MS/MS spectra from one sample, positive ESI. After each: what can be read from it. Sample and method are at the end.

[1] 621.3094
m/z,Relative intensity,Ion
223.052,100,C11H12O3P+
621.310,75,C33H51O7P2+ (precursor)
509.185,68,C25H35O7P2+
279.114,47,
565.247,41,
57.071,38,C4H9+
453.122,34,C21H27O7P2+
335.176,31,C12H33O6P2+
271.205,29,C19H27O+
147.117,20,C11H15+
215.143,19,C15H19O+
241.062,16,C11H14O4P+
159.080,14,C11H11O+
433.154,12,
Best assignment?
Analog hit: Bis (2,4-di-tert-butylphenyl) pentaerythritol diphosphite | CC(C)(C)c1ccc(OP2OCC3(CO2)COP(Oc2ccc(C(C)(C)C)cc2C(C)(C)C)OC3)c(C(C)(C)C)c1 | [M+H]+ | delta +15.9949 | +O. Ion C33H51O7P2+, neutral C33H50O7P2. Treat the relationship as a lead only. RT 3.7 min.

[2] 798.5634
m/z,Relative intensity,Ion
184.073,100,C5H15NO4P+
86.097,19,C5H12N+
125.000,10,C2H6O4P+
780.550,7,
60.082,2,
Annotation?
[M+H]+ of PC 36:4;O, C44H80NO9P. RT 3.7 min.

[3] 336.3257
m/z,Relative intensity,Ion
336.325,100,C22H42NO+ (precursor)
319.299,68,C22H39O+ (NH3 lost)
95.086,36,C7H11+
109.101,27,C8H13+
81.070,26,C6H9+
83.086,24,C6H11+
69.071,23,C5H9+
97.102,11,C7H13+
301.290,11,C22H37+ (H2O + NH3 lost)
55.055,10,C4H7+
67.055,10,C5H7+
135.117,9,C10H15+
57.071,8,C4H9+
161.132,7,
Annotation?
The ion is C22H42NO+. RT 3.8 min.

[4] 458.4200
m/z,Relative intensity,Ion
458.420,100,C27H56NO4+ (precursor)
174.149,62,C9H20NO2+
156.138,24,C9H18NO+
325.308,22,
98.096,18,C6H12N+
57.070,3,C4H9+
346.189,3,
What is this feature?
Likely formula C27H55NO4 ([M+H]+, ion C27H56NO4+). RT 3.8 min.
Chance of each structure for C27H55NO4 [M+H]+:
- CCCCCCCCCCCCCCCCCC(=O)OC(C)CN(CC(C)O)CC(C)O (in silico) 0.10
- something else 0.90

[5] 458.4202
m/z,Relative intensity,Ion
458.420,100,C27H56NO4+ (precursor)
174.149,64,C9H20NO2+
325.310,24,C21H41O2+
156.138,22,C9H18NO+
98.097,21,C6H12N+
116.107,6,C6H14NO+
57.071,5,C4H9+
71.086,4,C5H11+
81.070,4,C6H9+
59.050,3,C3H7O+
114.091,3,C6H12NO+
85.102,3,C6H13+
95.086,2,
138.128,2,
What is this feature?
The ion is C27H56NO4+. RT 4.1 min.

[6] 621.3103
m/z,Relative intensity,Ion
621.310,100,C33H51O7P2+ (precursor)
223.052,100,C11H12O3P+
509.185,59,C25H35O7P2+
279.114,44,C8H25O6P2+
57.071,41,C4H9+
565.247,37,
147.117,30,C11H15+
453.122,29,C21H27O7P2+
271.205,28,
335.177,28,
215.143,19,C15H19O+
241.062,18,
159.080,15,C11H11O+
433.154,11,
Annotation?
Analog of Bis (2,4-di-tert-butylphenyl) pentaerythritol diphosphite (CC(C)(C)c1ccc(OP2OCC3(CO2)COP(Oc2ccc(C(C)(C)C)cc2C(C)(C)C)OC3)c(C(C)(C)C)c1); mass difference +15.9949, +O. Ion C33H51O7P2+, neutral C33H50O7P2. Treat the relationship as a lead only. RT 4.1 min.

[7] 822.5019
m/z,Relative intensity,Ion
184.073,100,C5H15NO4P+
219.174,27,C15H23O+
822.502,27,C48H73NO8P+ (precursor)
86.097,19,C5H12N+
386.167,17,
125.000,8,C2H6O4P+
804.548,7,
60.081,3,
203.143,3,
604.334,3,
Best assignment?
Fragments are those of a phosphatidylcholine. Mass fits PC 40:12, C48H72NO8P, as [M+H]+. Only the total of carbons and double bonds is known. RT 4.2 min.

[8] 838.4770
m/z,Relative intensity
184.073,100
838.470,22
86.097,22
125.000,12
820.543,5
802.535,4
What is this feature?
No confident match or formula. RT 4.2 min.

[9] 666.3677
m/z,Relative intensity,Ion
621.310,100,C35H38FN8O2+ (C2H7N lost)
223.052,25,C13H7N2O2+
147.116,15,C11H15+
666.361,14,
57.071,13,C4H9+
453.122,13,C23H14FN8O2+
509.181,13,
279.115,13,C17H15N2O2+
433.152,6,
565.249,6,C31H30FN8O2+
159.081,4,C11H11O+
621.193,4,
315.718,4,
119.087,3,
Which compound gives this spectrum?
Formula C37H44FN9O2 ([M+H]+), rings plus double bonds: 20. No structure assigned. RT 4.4 min.

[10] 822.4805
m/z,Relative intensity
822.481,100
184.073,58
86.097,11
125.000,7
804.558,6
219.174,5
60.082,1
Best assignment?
Not annotated. RT 4.6 min.

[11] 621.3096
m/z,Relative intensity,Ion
223.052,100,C11H12O3P+
621.310,85,C33H51O7P2+ (precursor)
509.185,70,C25H35O7P2+
565.248,43,C29H43O7P2+ (C4H8 lost)
279.114,37,C8H25O6P2+
57.071,35,C4H9+
271.205,30,
335.176,29,C12H33O6P2+
453.124,26,C21H27O7P2+
215.142,18,
241.062,16,C11H14O4P+
147.117,16,C11H15+
159.081,14,C11H11O+
147.020,10,C5H8O3P+
Which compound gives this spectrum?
The ion is C33H51O7P2+. Likely class: Benzene and substituted derivatives. RT 4.6 min.

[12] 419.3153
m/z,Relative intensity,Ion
149.023,100,C8H5O3+
71.086,94,C5H11+
85.102,59,C6H13+
57.071,31,C4H9+
76.088,4,
199.964,4,
50.964,4,
Best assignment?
Best formula C26H42O4 as [M+H]+; not identified further. RT 4.6 min.

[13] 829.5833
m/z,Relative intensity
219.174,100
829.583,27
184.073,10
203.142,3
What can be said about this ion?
No annotation. RT 4.7 min.

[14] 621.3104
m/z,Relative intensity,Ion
223.052,100,C11H12O3P+
509.185,71,C25H35O7P2+
621.310,66,C33H51O7P2+ (precursor)
279.114,44,
565.248,37,C29H43O7P2+ (C4H8 lost)
57.071,35,C4H9+
453.122,32,
335.175,31,C12H33O6P2+
271.205,30,C19H27O+
215.143,19,
147.117,17,C11H15+
433.149,16,
159.081,15,C11H11O+
241.062,12,C11H14O4P+
What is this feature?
Likely formula C33H50O7P2 ([M+H]+, ion C33H51O7P2+). Likely class: Benzene and substituted derivatives. RT 4.8 min.
Chance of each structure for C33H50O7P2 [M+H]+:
- CC(C)(C)c1ccc(OP2OCC3(CO2)COP(=O)(Oc2ccc(C(C)(C)C)cc2C(C)(C)C)OC3)c(C(C)(C)C)c1 0.30
- CC(C)(C)c1ccc(OP2(=O)OCC3(CO2)COP(=O)(c2ccc(C(C)(C)C)cc2C(C)(C)C)OC3)c(C(C)(C)C)c1 (in silico) 0.03
- something else 0.67

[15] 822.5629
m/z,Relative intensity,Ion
184.073,100,C5H15NO4P+
86.097,17,C5H12N+
804.553,12,C46H79NO8P+ (H2O lost)
125.000,9,C2H6O4P+
60.081,3,
What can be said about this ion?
Likely formula C46H80NO9P ([M+H]+, ion C46H81NO9P+). RT 4.9 min.

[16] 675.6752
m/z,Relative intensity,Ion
338.341,100,C22H44NO+
69.071,14,C5H9+
97.102,14,C7H13+
321.314,14,
83.086,13,C6H11+
81.071,9,C6H9+
95.086,9,C7H11+
57.071,7,C4H9+
303.304,7,
55.055,6,C4H7+
135.117,6,C10H15+
111.117,6,C8H15+
207.816,6,
109.102,5,C8H13+
What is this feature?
The ion is C44H87N2O2+. Likely class: Fatty Acyls. RT 5.0 min.

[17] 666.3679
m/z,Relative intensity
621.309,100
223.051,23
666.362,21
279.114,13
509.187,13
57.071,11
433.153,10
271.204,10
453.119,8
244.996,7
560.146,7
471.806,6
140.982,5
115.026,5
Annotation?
No annotation. RT 5.1 min.

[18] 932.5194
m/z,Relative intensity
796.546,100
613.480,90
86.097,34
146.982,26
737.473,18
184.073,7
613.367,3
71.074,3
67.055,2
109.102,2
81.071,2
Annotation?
Unknown. RT 5.1 min.

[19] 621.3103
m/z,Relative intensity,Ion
223.052,100,C11H12O3P+
509.185,58,C25H35O7P2+
57.071,48,C4H9+
279.114,41,C8H25O6P2+
565.248,41,C29H43O7P2+ (C4H8 lost)
453.121,35,
271.206,27,C19H27O+
335.176,25,C12H33O6P2+
147.116,24,C11H15+
239.083,20,
215.143,20,C15H19O+
241.062,18,
225.066,16,
415.180,15,C20H33O5P2+
Identity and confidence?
Likely formula C33H50O7P2 ([M+H]+, ion C33H51O7P2+). RT 5.2 min.
Chance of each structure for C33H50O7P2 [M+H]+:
- CC(C)(C)c1ccc(OP2OCC3(CO2)COP(=O)(Oc2ccc(C(C)(C)C)cc2C(C)(C)C)OC3)c(C(C)(C)C)c1 0.30
- CC(C)(C)c1ccc(OP2(=O)OCC3(CO2)COP(=O)(c2ccc(C(C)(C)C)cc2C(C)(C)C)OC3)c(C(C)(C)C)c1 (in silico) 0.03
- something else 0.67

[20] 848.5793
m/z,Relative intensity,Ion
184.073,100,C5H15NO4P+
86.097,21,C5H12N+
125.000,12,C2H6O4P+
830.571,11,C48H81NO8P+ (H2O lost)
206.848,6,
848.572,2,C48H83NO9P+ (precursor)
206.824,2,
60.081,2,
Annotation?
Likely formula C48H82NO9P ([M+H]+, ion C48H83NO9P+). RT 5.3 min.

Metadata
Sample origin: Homo sapiens
Acquired on: Q-Exactive HF
Sample: treatment: after mindfulness training; time: after training
Study: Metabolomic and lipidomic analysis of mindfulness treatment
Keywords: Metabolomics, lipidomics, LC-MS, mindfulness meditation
